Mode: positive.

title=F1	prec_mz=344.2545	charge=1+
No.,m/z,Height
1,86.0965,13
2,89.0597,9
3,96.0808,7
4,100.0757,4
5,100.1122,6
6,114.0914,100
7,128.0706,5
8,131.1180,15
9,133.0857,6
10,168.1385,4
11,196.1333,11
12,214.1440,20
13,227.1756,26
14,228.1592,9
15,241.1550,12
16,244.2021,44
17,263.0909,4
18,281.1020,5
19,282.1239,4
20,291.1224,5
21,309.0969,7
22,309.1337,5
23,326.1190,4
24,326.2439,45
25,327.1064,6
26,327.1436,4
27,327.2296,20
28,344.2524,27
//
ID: Likely formula C17H33N3O4 ([M+H]+, ion C17H34N3O4+). Confidence 0.94. Retention 3.4 min.
Assigned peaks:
- 86.0965 C5H12N+
- 96.0808 C6H10N+
- 100.1122 C6H14N+
- 114.0914 C6H12NO+
- 128.0706 C6H10NO2+
- 131.1180 C6H15N2O+
- 196.1333 C11H18NO2+ loss of C6H16N2O2
- 214.1440 C11H20NO3+ loss of C6H14N2O
- 227.1756 C12H23N2O2+ loss of C5H11NO2
- 228.1592 C12H22NO3+ loss of C5H12N2O
- 241.1550 C12H21N2O3+ loss of C5H13NO
- 244.2021 C12H26N3O2+ loss of C5H8O2
- 326.2439 C17H32N3O3+ loss of H2O
- 344.2524 C17H34N3O4+ precursor

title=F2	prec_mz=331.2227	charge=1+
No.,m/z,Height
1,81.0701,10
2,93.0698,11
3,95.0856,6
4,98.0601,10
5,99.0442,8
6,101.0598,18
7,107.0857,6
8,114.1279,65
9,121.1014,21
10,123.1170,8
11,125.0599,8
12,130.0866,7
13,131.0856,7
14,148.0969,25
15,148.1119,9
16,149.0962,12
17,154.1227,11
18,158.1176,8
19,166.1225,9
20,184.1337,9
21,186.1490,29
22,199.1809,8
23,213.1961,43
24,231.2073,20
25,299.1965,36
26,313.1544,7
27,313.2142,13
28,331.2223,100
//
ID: Likely formula C16H30N2O5 ([M+H]+, ion C16H31N2O5+). Confidence 0.81. Retention 3.5 min.
Assigned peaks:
- 81.0701 C6H9+
- 93.0698 C7H9+
- 95.0856 C7H11+
- 98.0601 C5H8NO+
- 99.0442 C5H7O2+
- 101.0598 C5H9O2+
- 107.0857 C8H11+
- 114.1279 C7H16N+
- 121.1014 C9H13+
- 123.1170 C9H15+
- 125.0599 C7H9O2+
- 130.0866 C6H12NO2+
- 131.0856 C10H11+
- 148.0969 C6H14NO3+ loss of C10H17NO2
- 148.1119 C10H14N+ loss of C6H17NO5
- 149.0962 C10H13O+ loss of C6H18N2O4
- 154.1227 C9H16NO+ loss of C7H15NO4
- 158.1176 C8H16NO2+ loss of C8H15NO3
- 166.1225 C10H16NO+ loss of C6H15NO4
- 184.1337 C10H18NO2+ loss of C6H13NO3
- 186.1490 C10H20NO2+ loss of C6H11NO3
- 199.1809 C11H23N2O+ loss of C5H8O4
- 213.1961 C12H25N2O+ loss of C4H6O4
- 231.2073 C12H27N2O2+ loss of C4H4O3
- 299.1965 C15H27N2O4+ loss of CH4O
- 331.2223 C16H31N2O5+ precursor

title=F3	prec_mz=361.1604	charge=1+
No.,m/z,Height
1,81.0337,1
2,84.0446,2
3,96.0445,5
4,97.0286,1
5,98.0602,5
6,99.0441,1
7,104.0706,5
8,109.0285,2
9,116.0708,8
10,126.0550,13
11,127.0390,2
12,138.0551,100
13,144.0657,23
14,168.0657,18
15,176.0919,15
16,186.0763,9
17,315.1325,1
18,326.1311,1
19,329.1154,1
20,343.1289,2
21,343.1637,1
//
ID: Best ion formula, uncertain: C15H25N2O8+. Confidence 0.62. Retention 3.7 min.
Ranked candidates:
- COC(=O)C(C)NC(=O)C(C)OC1C(O)C2COC(O2)C1NC(C)=O as [M+H]+ (in silico) 0.09
- COC(=O)C(C)NC(=O)C(C)OC1C(O)C(CO)OC(O)C1NC(C)=O as [M+H-H2O]+ (in silico) 0.04
- not listed 0.87
Assigned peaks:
- 96.0445 C5H6NO+
- 98.0602 C5H8NO+
- 104.0706 C4H10NO2+
- 116.0708 C5H10NO2+
- 126.0550 C6H8NO2+
- 138.0551 C7H8NO2+
- 144.0657 C6H10NO3+
- 168.0657 C8H10NO3+ loss of C7H15NO5
- 176.0919 C7H14NO4+ loss of C8H11NO4
- 186.0763 C8H12NO4+ loss of C7H13NO4

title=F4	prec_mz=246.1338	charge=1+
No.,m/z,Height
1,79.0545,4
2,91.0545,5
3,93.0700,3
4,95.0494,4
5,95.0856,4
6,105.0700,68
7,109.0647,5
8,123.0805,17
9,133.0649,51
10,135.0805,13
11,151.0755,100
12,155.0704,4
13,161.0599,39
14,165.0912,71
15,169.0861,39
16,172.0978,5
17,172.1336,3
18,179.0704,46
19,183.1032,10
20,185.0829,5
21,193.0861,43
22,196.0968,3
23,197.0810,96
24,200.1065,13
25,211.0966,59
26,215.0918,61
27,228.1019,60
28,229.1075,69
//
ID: The ion is C11H20NO5+. Confidence 1.00. Retention 3.8 min.
Assigned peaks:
- 91.0545 C7H7+ loss of C4H13NO5
- 105.0700 C8H9+ loss of C3H11NO5
- 109.0647 C7H9O+ loss of C4H11NO4
- 123.0805 C8H11O+ loss of C3H9NO4
- 133.0649 C9H9O+ loss of C2H11NO4
- 135.0805 C9H11O+ loss of C2H9NO4
- 151.0755 C9H11O2+ loss of C2H9NO3
- 161.0599 C10H9O2+ loss of CH11NO3
- 165.0912 C10H13O2+ loss of CH7NO3
- 169.0861 C9H13O3+ loss of C2H7NO2
- 172.0978 C8H14NO3+ loss of C3H6O2
- 179.0704 C10H11O3+ loss of CH9NO2
- 193.0861 C11H13O3+ loss of 2 H2O + NH3
- 197.0810 C10H13O4+ loss of CH7NO
- 211.0966 C11H15O4+ loss of H2O + NH3
- 215.0918 C10H15O5+ loss of CH5N
- 229.1075 C11H17O5+ loss of NH3

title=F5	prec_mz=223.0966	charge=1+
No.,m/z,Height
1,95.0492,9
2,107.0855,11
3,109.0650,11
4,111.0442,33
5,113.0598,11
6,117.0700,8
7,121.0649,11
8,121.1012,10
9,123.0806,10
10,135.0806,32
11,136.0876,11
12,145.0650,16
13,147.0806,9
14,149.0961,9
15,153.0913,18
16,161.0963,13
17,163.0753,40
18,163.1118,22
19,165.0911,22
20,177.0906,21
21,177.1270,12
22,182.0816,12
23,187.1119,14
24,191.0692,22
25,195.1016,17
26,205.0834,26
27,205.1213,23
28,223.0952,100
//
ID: Likely formula C12H14O4 ([M+H]+, ion C12H15O4+). Confidence 0.83. Retention 3.8 min.
Assigned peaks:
- 95.0492 C6H7O+ loss of C6H8O3
- 107.0855 C8H11+ loss of C4H4O4
- 109.0650 C7H9O+ loss of C5H6O3
- 111.0442 C6H7O2+ loss of C6H8O2
- 113.0598 C6H9O2+ loss of C6H6O2
- 117.0700 C9H9+ loss of C3H6O4
- 121.0649 C8H9O+ loss of C4H6O3
- 121.1012 C9H13+ loss of C3H2O4
- 123.0806 C8H11O+ loss of C4H4O3
- 135.0806 C9H11O+ loss of C3H4O3
- 136.0876 C9H12O+•
- 145.0650 C10H9O+ loss of C2H6O3
- 147.0806 C10H11O+ loss of C2H4O3
- 149.0961 C10H13O+ loss of C2H2O3
- 153.0913 C9H13O2+ loss of C3H2O2
- 161.0963 C11H13O+ loss of CH2O3
- 163.0753 C10H11O2+ loss of C2H4O2
- 165.0911 C10H13O2+ loss of C2H2O2
- 177.0906 C11H13O2+ loss of CH2O2
- 195.1016 C11H15O3+ loss of CO
- 223.0952 C12H15O4+ precursor

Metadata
Source given for the study: environmental samples
Mass spectrometer: Q Exactive
Extract: solid phase extraction (PPL), methanol
Method: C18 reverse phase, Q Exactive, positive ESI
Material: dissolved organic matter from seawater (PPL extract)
Title: Lab ETNP 2017 and 2018
